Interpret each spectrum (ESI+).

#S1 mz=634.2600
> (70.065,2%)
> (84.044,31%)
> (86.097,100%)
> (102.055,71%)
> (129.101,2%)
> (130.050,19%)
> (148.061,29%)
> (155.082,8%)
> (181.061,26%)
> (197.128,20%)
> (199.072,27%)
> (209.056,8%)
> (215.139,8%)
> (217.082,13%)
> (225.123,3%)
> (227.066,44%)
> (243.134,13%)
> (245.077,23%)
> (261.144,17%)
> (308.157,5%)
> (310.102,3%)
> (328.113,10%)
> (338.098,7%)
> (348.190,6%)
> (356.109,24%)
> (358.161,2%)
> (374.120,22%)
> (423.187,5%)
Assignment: Ion C25H40N5O14+, likely [M+H]+ of C25H39N5O14; structure open. Class: Polypeptides. Retention time: 1.5 min.
Ranked candidates for C25H39N5O14 [M+H]+: CC(C)CC(NC(=O)C(CCC(=O)O)NC(=O)C(CC(=O)O)NC(=O)C(N)CCC(=O)O)C(=O)NC(CCC(=O)O)C(=O)O (in silico) (0.12); CC(C)CC(NC(=O)C(CCC(=O)O)NC(=O)C(CCC(=O)O)NC(=O)C(CCC(=O)O)NC(=O)C(N)CC(=O)O)C(=O)O (0.04); other (0.84)
Annotated peaks: 84.044 = C4H6NO+; 86.097 = C5H12N+; 102.055 = C4H8NO2+; 130.050 = C5H8NO3+; 148.061 = C5H10NO4+; 155.082 = C7H11N2O2+; 181.061 = C8H9N2O3+; 197.128 = C10H17N2O2+; 199.072 = C8H11N2O4+; 209.056 = C9H9N2O4+; 215.139 = C10H19N2O3+; 217.082 = C8H13N2O5+; 227.066 = C9H11N2O5+; 243.134 = C11H19N2O4+; 245.077 = C9H13N2O6+; 261.144 = C11H21N2O5+; 308.157 = C10H22N5O6+; 338.098 = C14H16N3O7+; 356.109 = C14H18N3O8+; 374.120 = C14H20N3O9+

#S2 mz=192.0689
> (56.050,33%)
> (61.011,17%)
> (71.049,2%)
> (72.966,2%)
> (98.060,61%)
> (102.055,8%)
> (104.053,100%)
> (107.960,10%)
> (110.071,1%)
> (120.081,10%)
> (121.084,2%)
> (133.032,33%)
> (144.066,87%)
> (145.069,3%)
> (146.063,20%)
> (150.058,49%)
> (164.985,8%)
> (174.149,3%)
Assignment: Putatively N-acetyl-dl-methionine (C7H13NO3S, [M+H]+): CSCCC(N=C(C)O)C(=O)O Ambiguous: CCCC(=O)NC(CS)C(=O)O fits too. Belongs to Organic acids and derivatives / Carboxylic acids and derivatives. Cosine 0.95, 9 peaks. Retention time: 1.5 min.
Annotated peaks: 56.050 = C3H6N+; 61.011 = C2H5S+; 98.060 = C5H8NO+; 102.055 = C4H8NO2+; 104.053 = C4H10NS+; 133.032 = C5H9O2S+; 144.066 = C6H10NO3+; 146.063 = C6H12NOS+; 150.058 = C5H12NO2S+

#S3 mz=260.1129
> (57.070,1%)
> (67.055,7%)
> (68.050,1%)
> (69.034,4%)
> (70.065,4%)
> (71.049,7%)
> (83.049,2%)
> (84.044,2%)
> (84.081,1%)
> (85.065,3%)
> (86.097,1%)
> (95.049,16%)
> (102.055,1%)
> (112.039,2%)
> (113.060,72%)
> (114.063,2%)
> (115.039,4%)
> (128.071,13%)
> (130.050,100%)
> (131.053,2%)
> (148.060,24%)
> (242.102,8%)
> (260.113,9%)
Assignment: Ion C11H18NO6+, likely [M+H]+ of C11H17NO6; structure open. Retention time: 1.4 min.
Annotated peaks: 67.055 = C5H7+; 69.034 = C4H5O+; 70.065 = C4H8N+; 71.049 = C4H7O+; 95.049 = C6H7O+; 113.060 = C6H9O2+; 115.039 = C5H7O3+; 128.071 = C6H10NO2+; 130.050 = C5H8NO3+; 148.060 = C5H10NO4+; 242.102 = C11H16NO5+; 260.113 = precursor

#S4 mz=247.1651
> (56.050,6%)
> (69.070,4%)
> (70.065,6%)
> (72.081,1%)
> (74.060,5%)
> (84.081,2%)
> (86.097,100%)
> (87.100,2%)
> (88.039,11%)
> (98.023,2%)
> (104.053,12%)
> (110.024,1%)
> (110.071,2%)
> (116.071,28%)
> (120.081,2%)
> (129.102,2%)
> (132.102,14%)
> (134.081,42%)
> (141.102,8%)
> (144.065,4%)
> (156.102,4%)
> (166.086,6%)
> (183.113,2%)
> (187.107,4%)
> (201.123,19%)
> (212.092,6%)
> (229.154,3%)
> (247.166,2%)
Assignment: The ion is C11H23N2O4+. Class: Carboxylic acids and derivatives. Retention time: 1.4 min.
Annotated peaks: 56.050 = C3H6N+; 69.070 = C5H9+; 70.065 = C4H8N+; 74.060 = C3H8NO+; 86.097 = C5H12N+; 88.039 = C3H6NO2+; 116.071 = C5H10NO2+; 132.102 = C6H14NO2+; 134.081 = C5H12NO3+; 141.102 = C7H13N2O+; 166.086 = C9H12NO2+; 201.123 = C9H17N2O3+; 247.166 = precursor

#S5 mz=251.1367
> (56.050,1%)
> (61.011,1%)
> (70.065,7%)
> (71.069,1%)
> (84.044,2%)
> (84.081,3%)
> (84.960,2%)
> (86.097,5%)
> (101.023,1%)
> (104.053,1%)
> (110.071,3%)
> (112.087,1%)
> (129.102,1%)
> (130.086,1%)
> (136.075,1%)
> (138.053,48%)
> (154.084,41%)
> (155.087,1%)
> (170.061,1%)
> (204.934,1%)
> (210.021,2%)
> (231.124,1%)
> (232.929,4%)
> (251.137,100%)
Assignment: Ion C11H20N2NaO3+, likely [M+Na]+ of C11H20N2O3; structure open. Retention time: 1.9 min.
Ranked candidates for C11H20N2O3 [M+Na]+: Leucylproline, CC(C)CC(N)C(=O)N1CCCC1C(=O)O (0.19); H-Ile-Pro-OH, CCC(C)C(N)C(=O)N1CCCC1C(=O)O (0.13); Pro-ile, CCC(C)C(NC(=O)C1CCCN1)C(=O)O (0.05); other (0.63)
Annotated peaks: 70.065 = C4H8N+; 84.081 = C5H10N+; 86.097 = C5H12N+; 138.053 = C5H9NNaO2+; 154.084 = C6H13NNaO2+; 251.137 = precursor

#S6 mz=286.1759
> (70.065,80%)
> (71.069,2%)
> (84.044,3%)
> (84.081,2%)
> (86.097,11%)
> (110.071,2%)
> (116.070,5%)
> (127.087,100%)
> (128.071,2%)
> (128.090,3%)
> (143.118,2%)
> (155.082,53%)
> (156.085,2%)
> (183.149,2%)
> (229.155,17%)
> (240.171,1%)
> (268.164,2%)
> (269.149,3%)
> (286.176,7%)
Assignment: Ion C13H24N3O4+, likely [M+H]+ of C13H23N3O4; structure open. Retention time: 1.6 min.
Annotated peaks: 70.065 = C4H8N+; 86.097 = C5H12N+; 116.070 = C5H10NO2+; 127.087 = C6H11N2O+; 155.082 = C7H11N2O2+; 229.155 = C11H21N2O3+; 286.176 = precursor

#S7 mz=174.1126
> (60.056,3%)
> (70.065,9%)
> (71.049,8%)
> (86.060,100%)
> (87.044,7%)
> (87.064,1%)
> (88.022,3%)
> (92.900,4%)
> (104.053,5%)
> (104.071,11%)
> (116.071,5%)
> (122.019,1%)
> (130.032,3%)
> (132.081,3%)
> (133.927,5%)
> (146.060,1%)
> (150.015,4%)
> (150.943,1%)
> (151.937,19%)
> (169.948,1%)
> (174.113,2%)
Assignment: Ion C8H16NO3+, likely [M+H]+ of C8H15NO3; structure open. Class: Carboxylic acids and derivatives. Retention time: 1.8 min.
Annotated peaks: 70.065 = C4H8N+; 71.049 = C4H7O+; 86.060 = C4H8NO+; 87.044 = C4H7O2+; 104.071 = C4H10NO2+; 116.071 = C5H10NO2+; 174.113 = precursor

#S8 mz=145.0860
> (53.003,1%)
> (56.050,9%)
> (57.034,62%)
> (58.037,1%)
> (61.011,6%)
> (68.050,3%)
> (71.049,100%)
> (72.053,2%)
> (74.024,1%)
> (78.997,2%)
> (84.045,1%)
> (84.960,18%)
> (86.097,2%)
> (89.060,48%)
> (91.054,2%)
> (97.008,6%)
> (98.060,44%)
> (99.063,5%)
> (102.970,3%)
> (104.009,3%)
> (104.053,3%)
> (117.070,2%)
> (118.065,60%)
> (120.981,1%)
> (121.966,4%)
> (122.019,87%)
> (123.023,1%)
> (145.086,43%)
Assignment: The ion is C7H13O3+. Retention time: 1.5 min.
Ranked candidates for C7H14O4 [M+H-H2O]+: 1-butyrylglycerol, CCCC(=O)OCC(O)CO (0.46); 3,3-dihydroxypropyl butanoate, CCCC(=O)OCCC(O)O (0.04); 2,3-dihydroxypropyl 2-methylpropanoate, CC(C)C(=O)OCC(O)CO (0.03); other (0.47)
Annotated peaks: 57.034 = C3H5O+; 71.049 = C4H7O+; 89.060 = C4H9O2+; 145.086 = precursor

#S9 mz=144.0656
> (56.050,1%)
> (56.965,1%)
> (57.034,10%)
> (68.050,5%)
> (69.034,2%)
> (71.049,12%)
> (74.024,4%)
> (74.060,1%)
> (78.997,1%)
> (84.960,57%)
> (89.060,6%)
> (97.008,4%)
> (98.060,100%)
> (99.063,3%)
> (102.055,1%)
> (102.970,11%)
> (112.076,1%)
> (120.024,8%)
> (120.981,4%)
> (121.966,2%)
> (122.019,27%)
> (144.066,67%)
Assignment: The ion is C6H10NO3+. Possibly formed in the source. Retention time: 1.7 min.
Annotated peaks: 57.034 = C3H5O+; 68.050 = C4H6N+; 71.049 = C4H7O+; 89.060 = C4H9O2+; 98.060 = C5H8NO+; 144.066 = precursor

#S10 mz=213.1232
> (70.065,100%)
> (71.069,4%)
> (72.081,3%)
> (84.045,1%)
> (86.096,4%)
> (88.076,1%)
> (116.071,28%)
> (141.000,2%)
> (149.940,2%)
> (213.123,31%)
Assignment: Ion C10H17N2O3+, likely [M+H]+ of C10H16N2O3; structure open. Class: Carboxylic acids and derivatives. Retention time: 1.8 min.
Ranked candidates for C10H16N2O3 [M+H]+: Pro-Pro, O=C(O)C1CCCN1C(=O)C1CCCN1 (0.36); other (0.64)
Annotated peaks: 70.065 = C4H8N+; 86.096 = C5H12N+; 116.071 = C5H10NO2+; 213.123 = precursor

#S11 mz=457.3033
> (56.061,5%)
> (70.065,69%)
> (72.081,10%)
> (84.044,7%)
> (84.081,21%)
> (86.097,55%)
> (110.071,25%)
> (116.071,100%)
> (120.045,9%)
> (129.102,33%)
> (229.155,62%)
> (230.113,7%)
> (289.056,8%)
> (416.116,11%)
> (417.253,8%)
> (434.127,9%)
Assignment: The ion is C22H41N4O6+. Class: Carboxylic acids and derivatives. Retention time: 1.4 min.
Annotated peaks: 70.065 = C4H8N+; 72.081 = C4H10N+; 84.044 = C4H6NO+; 84.081 = C5H10N+; 86.097 = C5H12N+; 110.071 = C5H8N3+; 116.071 = C5H10NO2+; 120.045 = C7H6NO+; 129.102 = C6H13N2O+; 229.155 = C11H21N2O3+; 230.113 = C9H16N3O4+

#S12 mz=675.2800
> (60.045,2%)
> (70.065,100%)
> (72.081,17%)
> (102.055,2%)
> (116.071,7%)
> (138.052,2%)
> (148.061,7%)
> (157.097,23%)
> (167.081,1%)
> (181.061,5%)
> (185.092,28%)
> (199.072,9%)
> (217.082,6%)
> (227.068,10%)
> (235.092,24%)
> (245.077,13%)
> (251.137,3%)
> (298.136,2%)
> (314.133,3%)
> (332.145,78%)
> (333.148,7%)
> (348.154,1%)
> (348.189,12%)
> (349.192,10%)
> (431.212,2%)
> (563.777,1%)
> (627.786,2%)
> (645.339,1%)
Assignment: The ion is C27H43N6O14+. Retention time: 1.6 min.
Annotated peaks: 70.065 = C4H8N+; 72.081 = C4H10N+; 116.071 = C5H10NO2+; 148.061 = C5H10NO4+; 157.097 = C7H13N2O2+; 181.061 = C8H9N2O3+; 185.092 = C8H13N2O3+; 227.068 = C10H7N6O+; 235.092 = C8H15N2O6+; 245.077 = C9H13N2O6+; 332.145 = C13H22N3O7+; 348.189 = C13H26N5O6+; 349.192 = C22H25N2O2+

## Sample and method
Source given for the study: food fermentation metagenome
Acquired on: Q Exactive
Preparation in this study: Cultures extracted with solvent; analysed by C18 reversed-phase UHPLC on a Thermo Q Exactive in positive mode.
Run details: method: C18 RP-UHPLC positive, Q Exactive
Data set: cheese cultures - Jan 2018
MassIVE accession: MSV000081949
